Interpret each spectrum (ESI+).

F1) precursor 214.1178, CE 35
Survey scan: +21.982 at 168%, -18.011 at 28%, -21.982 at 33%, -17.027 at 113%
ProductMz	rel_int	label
70.065	0.25	C4H8N+
84.044	0.04	C4H6NO+
84.080	0.07	C5H10N+
86.060	0.04
98.059	1.00	C5H8NO+
126.054	0.36	C6H8NO2+
129.101	0.06	C6H13N2O+
155.922	0.04
169.097	0.15	C8H13N2O2+
ID: The ion is C9H16N3O3+. Likely class: Carboxylic acids and derivatives. Confidence 1.00. Observed at 3.4 min.

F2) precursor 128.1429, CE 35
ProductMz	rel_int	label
55.054	0.10	C4H7+
58.065	0.24	C3H8N+
70.065	0.03	C4H8N+
77.987	0.02
82.065	0.03
96.876	0.02
100.075	0.04
112.112	0.11	C7H14N+
128.143	1.00	precursor
ID: The ion is C8H18N+. Confidence 1.00. Observed at 3.3 min.

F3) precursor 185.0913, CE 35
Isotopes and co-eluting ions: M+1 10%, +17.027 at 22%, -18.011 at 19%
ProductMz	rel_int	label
54.033	0.17	C3H4N+
55.054	0.24	C4H7+
70.065	0.34	C4H8N+
79.054	0.33	C6H7+
81.069	0.62	C6H9+
82.065	0.98	C5H8N+
86.060	0.22	C4H8NO+
96.080	0.60	C6H10N+
98.961	0.20
116.971	0.79
117.979	0.65
128.070	0.20	C6H10NO2+
139.086	0.32	C7H11N2O+
185.091	1.00	precursor
ID: The ion is C8H13N2O3+. Confidence 0.97. Observed at 3.3 min.

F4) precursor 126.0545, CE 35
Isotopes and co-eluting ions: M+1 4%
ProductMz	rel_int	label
53.038	0.08	C4H5+
54.034	0.03	C3H4N+
55.054	0.02	C4H7+
55.940	0.01
56.049	0.08	C3H6N+
57.033	0.02	C3H5O+
70.065	0.04	C4H8N+
71.012	0.07	C3H3O2+
80.049	0.06	C5H6N+
81.033	0.06	C5H5O+
98.059	0.02	C5H8NO+
108.044	0.05	C6H6NO+
109.028	0.02	C6H5O2+
126.054	1.00	precursor
ID: The ion is C6H8NO2+. Confidence 1.00. Observed at 3.4 min.

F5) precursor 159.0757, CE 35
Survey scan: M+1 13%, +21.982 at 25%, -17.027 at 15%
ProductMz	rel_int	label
51.945	0.10
53.038	0.13	C4H5+
55.018	0.40	C3H3O+
55.054	0.40	C4H7+
56.049	0.65	C3H6N+
69.916	0.09
70.065	0.33	C4H8N+
87.124	0.11
98.059	1.00	C5H8NO+
100.075	0.30	C5H10NO+
ID: The ion is C6H11N2O3+. Confidence 0.99. Observed at 3.2 min.
Structure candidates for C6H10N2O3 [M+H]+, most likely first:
- (5-oxopyrrolidin-2-yl)methylcarbamic acid, O=C(O)NCC1CCC(=O)N1, p=0.08
- 3-(2-oxo-1,3-oxazolidin-5-yl)propanamide, NC(=O)CCC1CNC(=O)O1, p=0.05
- (6-oxopiperidin-3-yl)carbamic acid, O=C(O)NC1CCC(=O)NC1, p=0.03
- none of these, p=0.84

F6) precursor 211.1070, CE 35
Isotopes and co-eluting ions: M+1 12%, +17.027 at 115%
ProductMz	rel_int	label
56.939	0.04
70.065	1.00	C4H8N+
86.060	0.06	C4H8NO+
98.060	0.15	C5H8NO+
112.075	0.69	C6H10NO+
138.872	0.05
140.070	0.38	C7H10NO2+
141.110	0.05
145.819	0.04
165.101	0.06	C9H13N2O+
197.866	0.04
211.107	0.11	precursor
ID: The ion is C10H15N2O3+. Likely class: Carboxylic acids and derivatives. Confidence 0.99. Observed at 3.2 min.
Structure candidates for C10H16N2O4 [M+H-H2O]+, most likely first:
- CC(=O)N1CCCC1C(=O)NC(C)C(=O)O (in silico), p=0.15
- none of these, p=0.85

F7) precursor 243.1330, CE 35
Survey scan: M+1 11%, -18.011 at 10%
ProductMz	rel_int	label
56.049	0.07	C3H6N+
70.065	0.05	C4H8N+
84.044	0.93	C4H6NO+
86.096	1.00	C5H12N+
99.055	0.06
127.050	0.09
129.065	0.08	C5H9N2O2+
132.101	0.49	C6H14NO2+
141.065	0.04
145.060	0.05
155.044	0.05
197.128	0.34	C10H17N2O2+
198.086	0.06
243.133	0.07	precursor
ID: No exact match. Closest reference: Pyroglutamylvaline, CC(C)C(NC(=O)C1CCC(=O)N1)C(=O)O ([M+H]+ 229.1183), shifted by +14.0157 (+CH2). Formula C11H18N2O4, [M+H]+. Likely change: one more CH2 (methylated form or homolog). The link is tentative. Observed at 3.2 min.

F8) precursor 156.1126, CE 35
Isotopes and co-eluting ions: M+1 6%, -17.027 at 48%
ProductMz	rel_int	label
58.065	0.14	C3H8N+
69.069	0.15	C5H9+
86.096	1.00	C5H12N+
111.091	0.10	C6H11N2+
128.118	0.11	C6H14N3+
156.112	0.26	precursor
ID: The ion is C7H14N3O+. Confidence 1.00. Observed at 3.4 min.

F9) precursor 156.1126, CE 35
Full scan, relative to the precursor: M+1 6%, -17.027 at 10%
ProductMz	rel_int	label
58.065	0.11	C3H8N+
84.080	0.04
86.096	1.00	C5H12N+
111.091	0.05	C6H11N2+
128.118	0.10	C6H14N3+
156.112	0.30	precursor
ID: Likely formula C7H13N3O ([M+H]+, ion C7H14N3O+). Confidence 0.95. Observed at 3.4 min.
Structure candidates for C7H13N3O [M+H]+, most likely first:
- 2-amino-4-butan-2-yl-1,4-dihydroimidazol-5-one, CCC(C)C1N=C(N)NC1=O, p=0.12
- none of these, p=0.88

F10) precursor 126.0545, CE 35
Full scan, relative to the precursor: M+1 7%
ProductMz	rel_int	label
53.038	0.08	C4H5+
54.034	0.04	C3H4N+
55.017	0.02	C3H3O+
55.054	0.02	C4H7+
56.049	0.09	C3H6N+
57.033	0.03	C3H5O+
70.065	0.05	C4H8N+
71.012	0.06	C3H3O2+
80.049	0.05	C5H6N+
81.033	0.07	C5H5O+
98.059	0.03	C5H8NO+
108.044	0.04	C6H6NO+
109.028	0.03	C6H5O2+
126.054	1.00	precursor
ID: The ion is C6H8NO2+. Confidence 1.00. Observed at 3.4 min.

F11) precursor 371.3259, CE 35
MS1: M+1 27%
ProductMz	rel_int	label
268.262	1.00	C17H34NO+
ID: The ion is C21H43N2O3+. Confidence 1.00. Observed at 3.1 min.

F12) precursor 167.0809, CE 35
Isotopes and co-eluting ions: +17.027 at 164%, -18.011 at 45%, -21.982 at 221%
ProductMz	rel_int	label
70.065	0.62	C4H8N+
97.065	0.52	C6H9O+
98.060	0.60	C5H8NO+
124.019	0.47
124.076	0.55	C7H10NO+
139.086	1.00	C7H11N2O+
ID: The ion is C8H11N2O2+. Confidence 0.95. Observed at 3.5 min.
Structure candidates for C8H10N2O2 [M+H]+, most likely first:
- 2-methyl-3,6-dihydro-1H-pyrrolo[1,2-a]pyrazine-4,7-dione, CN1CC(=O)N2CC(=O)C=C2C1, p=0.15
- CN1CCN(C)C(=C=O)C1=C=O, p=0.03
- none of these, p=0.82

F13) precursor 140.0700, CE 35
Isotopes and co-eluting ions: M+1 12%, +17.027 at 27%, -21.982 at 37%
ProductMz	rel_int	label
70.065	1.00	C4H8N+
112.075	0.10	C6H10NO+
ID: The ion is C7H10NO2+. Possibly formed in the source. Confidence 1.00. Observed at 3.3 min.

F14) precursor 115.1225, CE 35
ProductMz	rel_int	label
57.070	0.11	C4H9+
59.060	0.08	C2H7N2+
70.065	1.00	C4H8N+
89.983	0.05
98.096	0.14	C6H12N+
115.122	0.78	precursor
ID: Likely formula C6H14N2 ([M+H]+, ion C6H15N2+). Likely class: Organonitrogen compounds. Confidence 0.98. Observed at 3.4 min.
Structure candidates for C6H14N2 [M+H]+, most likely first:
- 4-methylpentan-2-ylidenehydrazine, CC(CC(C)C)=NN, p=0.04
- hexan-2-ylidenehydrazine, CCCCC(C)=NN, p=0.04
- 3-methylpentanimidamide, CCC(C)CC(=N)N, p=0.03
- none of these, p=0.89

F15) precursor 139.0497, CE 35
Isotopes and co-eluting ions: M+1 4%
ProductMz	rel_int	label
66.033	0.16	C4H4N+
68.049	0.15	C4H6N+
93.044	0.84	C5H5N2+
95.060	0.22	C5H7N2+
97.039	0.04	C4H5N2O+
121.039	1.00	C6H5N2O+
139.050	0.69	precursor
ID: Urocanic acid, C6H6N2O2, [M+H]+, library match (level 2). SMILES O=C(O)C=Cc1cnc[nH]1. Compound class: Organoheterocyclic compounds / Azoles. Observed at 3.4 min.

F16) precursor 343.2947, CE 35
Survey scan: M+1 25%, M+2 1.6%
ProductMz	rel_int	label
240.231	1.00	C15H30NO+
ID: Level 2: Lauramidopropyl betaine | C19H39N2O3 | [M]+ | O=C(O)C[N+](C)(C)CCCNC(=O)CCCCCCCCCCC Chain, branch and double-bond positions are not determined. Compound class: Organic acids and derivatives / Carboxylic acids and derivatives. Observed at 3.4 min.

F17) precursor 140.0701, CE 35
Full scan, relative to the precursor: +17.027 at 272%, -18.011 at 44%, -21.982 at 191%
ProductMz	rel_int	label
56.049	0.21	C3H6N+
57.935	0.48
58.074	0.17
67.054	0.22	C5H7+
69.040	0.21
70.065	1.00	C4H8N+
70.067	0.20
116.971	0.31
122.059	0.86	C7H8NO+
ID: The ion is C7H10NO2+. Confidence 1.00. Observed at 3.4 min.

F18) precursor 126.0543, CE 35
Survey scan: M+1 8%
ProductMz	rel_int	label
53.038	0.10	C4H5+
54.033	0.04	C3H4N+
55.017	0.01	C3H3O+
55.054	0.02	C4H7+
56.049	0.05	C3H6N+
68.997	0.02	C3HO2+
70.065	0.14	C4H8N+
71.012	0.09	C3H3O2+
80.049	0.05	C5H6N+
81.033	0.06	C5H5O+
98.059	0.10	C5H8NO+
108.044	0.05	C6H6NO+
109.028	0.02	C6H5O2+
126.054	1.00	precursor
ID: The ion is C6H8NO2+. Confidence 1.00. Observed at 3.2 min.

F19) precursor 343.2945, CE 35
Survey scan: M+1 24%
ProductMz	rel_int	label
240.231	1.00	C15H30NO+
ID: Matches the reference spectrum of Lauramidopropyl betaine. Formula C19H39N2O3, ion [M]+, structure CCCCCCCCCCCC(=O)NCCC[N+](C)(C)CC(=O)O. Chain isomers are possible. Compound class: Organic acids and derivatives > Carboxylic acids and derivatives. Observed at 3.3 min.

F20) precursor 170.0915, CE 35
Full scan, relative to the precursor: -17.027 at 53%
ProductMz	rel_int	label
68.049	0.05	C4H6N+
70.065	0.03
86.060	0.13	C4H8NO+
100.075	1.00	C5H10NO+
100.112	0.09
125.070	0.10	C6H9N2O+
ID: Likely formula C7H11N3O2 ([M+H]+, ion C7H12N3O2+). Confidence 0.92. Observed at 3.1 min.
Structure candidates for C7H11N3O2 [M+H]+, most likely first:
- COC1CC2C(=O)N=C(N)N2C1, p=0.46
- none of these, p=0.54

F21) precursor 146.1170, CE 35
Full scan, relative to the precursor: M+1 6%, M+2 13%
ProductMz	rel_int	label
62.929	0.07
86.060	0.10	C4H8NO+
86.079	0.03
87.044	1.00	C4H7O2+
87.063	0.14
146.117	0.04	precursor
ID: The ion is C7H16NO2+. Likely class: Carboxylic acids and derivatives. Confidence 1.00. Observed at 3.4 min.

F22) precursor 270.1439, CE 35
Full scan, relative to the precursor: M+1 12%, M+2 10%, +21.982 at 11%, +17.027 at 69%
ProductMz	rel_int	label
68.049	0.19	C4H6N+
70.065	0.90	C4H8N+
72.080	1.00	C4H10N+
86.060	0.35	C4H8NO+
87.044	0.29	C4H7O2+
89.059	0.45	C4H9O2+
103.038	0.50	C4H7O3+
114.054	0.43	C5H8NO2+
127.049	0.23	C5H7N2O2+
133.085	0.29	C6H13O3+
252.097	0.25
252.134	0.43	C12H18N3O3+
253.127	0.17
270.144	0.18	precursor
ID: Likely formula C12H19N3O4 ([M+H]+, ion C12H20N3O4+). Confidence 0.73. Observed at 3.4 min.

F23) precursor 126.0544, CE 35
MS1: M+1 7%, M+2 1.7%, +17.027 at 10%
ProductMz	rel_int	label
53.038	0.10	C4H5+
54.034	0.04	C3H4N+
55.018	0.02	C3H3O+
55.054	0.03	C4H7+
56.049	0.05	C3H6N+
58.028	0.03	C2H4NO+
70.065	0.08	C4H8N+
71.012	0.06	C3H3O2+
80.049	0.04	C5H6N+
81.033	0.06	C5H5O+
98.060	0.08	C5H8NO+
108.044	0.08	C6H6NO+
109.028	0.03	C6H5O2+
126.054	1.00	precursor
ID: The ion is C6H8NO2+. Confidence 1.00. Observed at 3.2 min.

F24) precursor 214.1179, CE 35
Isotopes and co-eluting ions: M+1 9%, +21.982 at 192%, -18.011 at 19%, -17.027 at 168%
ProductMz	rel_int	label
70.065	0.24	C4H8N+
98.059	1.00	C5H8NO+
126.054	0.37	C6H8NO2+
169.096	0.14	C8H13N2O2+
ID: Likely formula C9H15N3O3 ([M+H]+, ion C9H16N3O3+). Likely class: Carboxylic acids and derivatives. Confidence 0.91. Observed at 3.2 min.
Structure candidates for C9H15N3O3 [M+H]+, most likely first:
- CC(NC(=O)C1CCCN1C=O)C(N)=O (in silico), p=0.13
- 2-[[2-(2-oxopyrrolidin-1-yl)acetyl]amino]propanamide, CC(NC(=O)CN1CCCC1=O)C(N)=O, p=0.08
- none of these, p=0.79

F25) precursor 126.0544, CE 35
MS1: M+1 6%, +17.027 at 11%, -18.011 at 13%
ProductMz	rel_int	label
53.038	0.12	C4H5+
54.033	0.02	C3H4N+
55.018	0.02	C3H3O+
55.054	0.03	C4H7+
56.049	0.04	C3H6N+
57.033	0.02	C3H5O+
70.065	0.04	C4H8N+
71.012	0.05	C3H3O2+
80.049	0.07	C5H6N+
81.033	0.05	C5H5O+
98.060	0.02	C5H8NO+
108.044	0.12	C6H6NO+
109.028	0.02	C6H5O2+
126.054	1.00	precursor
ID: The ion is C6H8NO2+. Possibly formed in the source. Confidence 1.00. Observed at 3.1 min.

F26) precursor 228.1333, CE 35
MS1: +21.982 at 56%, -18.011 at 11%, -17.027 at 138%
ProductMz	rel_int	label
70.065	1.00	C4H8N+
84.080	0.04
112.075	0.98	C6H10NO+
129.102	0.05	C6H13N2O+
140.070	0.70	C7H10NO2+
211.107	0.05	C10H15N2O3+
ID: Likely formula C10H17N3O3 ([M+H]+, ion C10H18N3O3+). Likely class: Carboxylic acids and derivatives. Confidence 0.98. Observed at 3.2 min.
Structure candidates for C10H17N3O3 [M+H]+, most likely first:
- CC(=O)N1CCCC1C(=O)NC(C)C(N)=O (in silico), p=0.16
- none of these, p=0.84

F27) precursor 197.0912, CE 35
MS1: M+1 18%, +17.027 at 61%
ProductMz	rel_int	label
70.065	0.30	C4H8N+
98.059	1.00	C5H8NO+
126.054	0.21	C6H8NO2+
151.086	0.03
197.091	0.06	precursor
ID: The ion is C9H13N2O3+. Confidence 0.99. Observed at 3.2 min.

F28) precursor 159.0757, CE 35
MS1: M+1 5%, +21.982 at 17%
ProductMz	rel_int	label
55.018	0.42	C3H3O+
55.054	0.33	C4H7+
56.049	0.46	C3H6N+
70.065	0.22	C4H8N+
72.044	0.05	C3H6NO+
98.060	1.00	C5H8NO+
100.039	0.06	C4H6NO2+
100.075	0.22	C5H10NO+
115.086	0.05	C5H11N2O+
159.076	0.04	precursor
ID: The ion is C6H11N2O3+. Confidence 0.99. Observed at 3.1 min.
Structure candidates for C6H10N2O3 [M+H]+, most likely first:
- (5-oxopyrrolidin-2-yl)methylcarbamic acid, O=C(O)NCC1CCC(=O)N1, p=0.08
- 3-(2-oxo-1,3-oxazolidin-5-yl)propanamide, NC(=O)CCC1CNC(=O)O1, p=0.05
- (6-oxopiperidin-3-yl)carbamic acid, O=C(O)NC1CCC(=O)NC1, p=0.03
- none of these, p=0.84

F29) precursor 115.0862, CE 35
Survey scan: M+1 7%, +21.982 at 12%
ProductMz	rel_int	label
70.065	1.00	C4H8N+
87.063	0.06
108.897	0.03
115.086	0.05	precursor
ID: The ion is C5H11N2O+. Likely class: Carboxylic acids and derivatives. Possibly formed in the source. Confidence 1.00. Observed at 3.5 min.

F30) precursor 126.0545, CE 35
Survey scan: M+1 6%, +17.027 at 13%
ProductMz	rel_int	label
53.038	0.08	C4H5+
54.034	0.04	C3H4N+
55.018	0.02	C3H3O+
55.054	0.02	C4H7+
56.049	0.05	C3H6N+
68.997	0.02	C3HO2+
70.065	0.10	C4H8N+
71.012	0.07	C3H3O2+
80.049	0.03	C5H6N+
81.033	0.09	C5H5O+
98.059	0.06	C5H8NO+
108.044	0.05	C6H6NO+
109.028	0.04	C6H5O2+
126.054	1.00	precursor
ID: The ion is C6H8NO2+. Confidence 1.00. Observed at 3.3 min.

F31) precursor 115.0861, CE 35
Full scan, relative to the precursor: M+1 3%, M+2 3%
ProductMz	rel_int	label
70.065	1.00	C4H8N+
115.086	0.08	precursor
ID: The ion is C5H11N2O+. Likely class: Carboxylic acids and derivatives. Possibly formed in the source. Confidence 1.00. Observed at 3.4 min.

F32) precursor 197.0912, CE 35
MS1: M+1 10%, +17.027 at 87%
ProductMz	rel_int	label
70.065	0.30	C4H8N+
98.059	1.00	C5H8NO+
126.054	0.22	C6H8NO2+
ID: The ion is C9H13N2O3+. Confidence 0.99. Observed at 3.3 min.

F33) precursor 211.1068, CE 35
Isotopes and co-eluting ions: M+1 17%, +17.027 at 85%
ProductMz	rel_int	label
55.054	0.06	C4H7+
69.044	0.21	C3H5N2+
70.065	1.00	C4H8N+
87.986	0.06
100.021	0.05
112.075	0.68	C6H10NO+
140.070	0.44	C7H10NO2+
211.107	0.12	precursor
ID: The ion is C10H15N2O3+. Likely class: Carboxylic acids and derivatives. Confidence 0.99. Observed at 3.3 min.
Structure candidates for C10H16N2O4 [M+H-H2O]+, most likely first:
- CC(=O)N1CCCC1C(=O)NC(C)C(=O)O (in silico), p=0.15
- none of these, p=0.85

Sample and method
Species: Homo sapiens
Mass spectrometer: Obitrap ID-X Tribrid
Material: tibial bone
Time: 2-10 days (fresh, pre-placement)
Method: HILIC, positive ESI, metabolomics
Decomposition stage: Fresh
Clinical group: deceased body donor
Title: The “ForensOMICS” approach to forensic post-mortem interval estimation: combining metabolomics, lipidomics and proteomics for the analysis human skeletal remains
